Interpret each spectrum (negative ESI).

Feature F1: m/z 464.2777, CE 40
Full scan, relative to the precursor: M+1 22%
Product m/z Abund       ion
78.958      15          O3P-
80.077      5
196.037     6           C5H11NO5P-
218.754     16
267.233     100         C17H31O2-
283.800     10
323.126     6           C13H24O7P-
327.173     7
382.051     6
464.275     43          C22H43NO7P- (precursor)
Result: Lipid: LPE 17:1 (C22H44NO7P, [M-H]-). RT = 104 s

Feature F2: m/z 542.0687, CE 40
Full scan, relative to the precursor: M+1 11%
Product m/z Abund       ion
78.958      100         O3P-
96.968      20          H2O4P-
158.925     17
178.896     10
346.056     60          C8H18N3O8P2-
542.072     25          C15H22N5O13P2- (precursor)
Result: Likely formula C15H23N5O13P2 ([M-H]-, ion C15H22N5O13P2-). Class: Purine nucleotides. RT = 110 s

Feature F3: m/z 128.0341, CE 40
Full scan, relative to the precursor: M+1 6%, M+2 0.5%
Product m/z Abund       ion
68.997      2           C3HO2-
82.029      3           C4H4NO-
84.044      1           C4H6NO-
84.984      2
85.028      2           C4H5O2-
86.023      2           C3H4NO2-
100.039     1           C4H6NO2-
113.924     1
113.994     1
128.034     100         C5H6NO3- (precursor)
Result: Ion formula C5H6NO3-; adduct and structure open. RT = 128 s

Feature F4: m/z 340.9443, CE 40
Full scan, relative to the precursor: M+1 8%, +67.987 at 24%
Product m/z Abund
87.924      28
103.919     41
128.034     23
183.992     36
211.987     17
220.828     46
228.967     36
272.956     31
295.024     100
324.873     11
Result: Unknown. RT = 131 s

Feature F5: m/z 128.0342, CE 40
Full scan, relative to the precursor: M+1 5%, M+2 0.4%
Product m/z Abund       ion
68.997      1           C3HO2-
82.029      2           C4H4NO-
84.044      1           C4H6NO-
84.984      1
85.028      1           C4H5O2-
86.023      2           C3H4NO2-
100.039     2           C4H6NO2-
113.925     1
113.994     1
128.034     100         C5H6NO3- (precursor)
Result: Ion formula C5H6NO3-; adduct and structure open. RT = 148 s

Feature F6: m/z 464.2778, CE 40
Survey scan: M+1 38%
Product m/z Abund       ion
78.958      21          O3P-
101.923     10
196.039     12
210.904     9
267.233     100         C17H31O2-
279.769     13
283.800     17
464.278     55          C22H43NO7P- (precursor)
Result: lysophosphatidylethanolamine; LPE 17:1; C22H44NO7P; [M-H]-. RT = 149 s

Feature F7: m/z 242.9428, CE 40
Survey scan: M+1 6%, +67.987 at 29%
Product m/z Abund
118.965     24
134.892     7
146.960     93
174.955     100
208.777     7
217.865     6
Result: Unassigned. RT = 208 s

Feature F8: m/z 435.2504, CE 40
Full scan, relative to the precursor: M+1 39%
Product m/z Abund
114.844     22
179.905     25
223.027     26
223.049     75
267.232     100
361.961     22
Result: Unassigned. RT = 211 s

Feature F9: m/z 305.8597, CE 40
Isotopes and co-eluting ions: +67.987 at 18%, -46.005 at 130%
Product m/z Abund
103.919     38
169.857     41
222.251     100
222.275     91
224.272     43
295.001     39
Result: Not annotated. RT = 242 s

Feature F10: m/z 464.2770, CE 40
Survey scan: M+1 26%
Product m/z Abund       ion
78.958      15          O3P-
118.871     5
196.037     7           C5H11NO5P-
217.841     42
267.233     100         C17H31O2-
267.265     6
464.278     35          C22H43NO7P- (precursor)
Result: Lipid: LPE 17:1 (C22H44NO7P, [M-H]-). RT = 298 s

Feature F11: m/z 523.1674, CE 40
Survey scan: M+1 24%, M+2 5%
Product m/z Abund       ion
102.055     17          C4H8NO2-
128.034     100         C5H6NO3-
136.039     10          C7H6NO2-
146.045     25          C5H8NO4-
239.066     4           C10H11N2O5-
257.078     7           C10H13N2O6-
275.088     9           C10H15N2O7-
394.126     5
505.157     9           C22H25N4O10-
523.168     49          C22H27N4O11- (precursor)
Result: Likely formula C22H28N4O11 ([M-H]-, ion C22H27N4O11-). RT = 300 s.
Candidates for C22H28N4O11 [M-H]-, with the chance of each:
  0.49 Nc1ccc(C(=O)NC(CCC(=O)NC(CCC(=O)NC(CCC(=O)O)C(=O)O)C(=O)O)C(=O)O)cc1
  0.03 Nc1ccc(C(=O)NC(CCC(=O)O)C(=O)NC(CCC(=O)O)C(=O)NC(CCC(=O)O)C(=O)O)cc1
  0.48 other

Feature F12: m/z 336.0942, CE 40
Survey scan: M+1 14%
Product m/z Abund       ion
133.051     9           C6H5N4-
160.024     6           C5H6NO5-
176.057     37          C7H6N5O-
203.044     29
204.052     100         C8H6N5O2-
336.094     84          C13H14N5O6- (precursor)
Result: Likely formula C13H15N5O6 ([M-H]-, ion C13H14N5O6-). Class: Purine nucleosides. RT = 304 s

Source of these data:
Sample origin: Edwardsiella tarda
Mass spectrometer: Agilent 6470A
Strain: ATCC 15947
Medium: M9 minimal medium
Time: 5 h
Treatment: control (no arginine)
Material: Bacterial cells
Sample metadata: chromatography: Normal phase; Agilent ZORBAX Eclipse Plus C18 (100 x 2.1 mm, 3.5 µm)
Data set: Impact of Exogenous Arginine Addition on the Bacterial Metabolome
Accession: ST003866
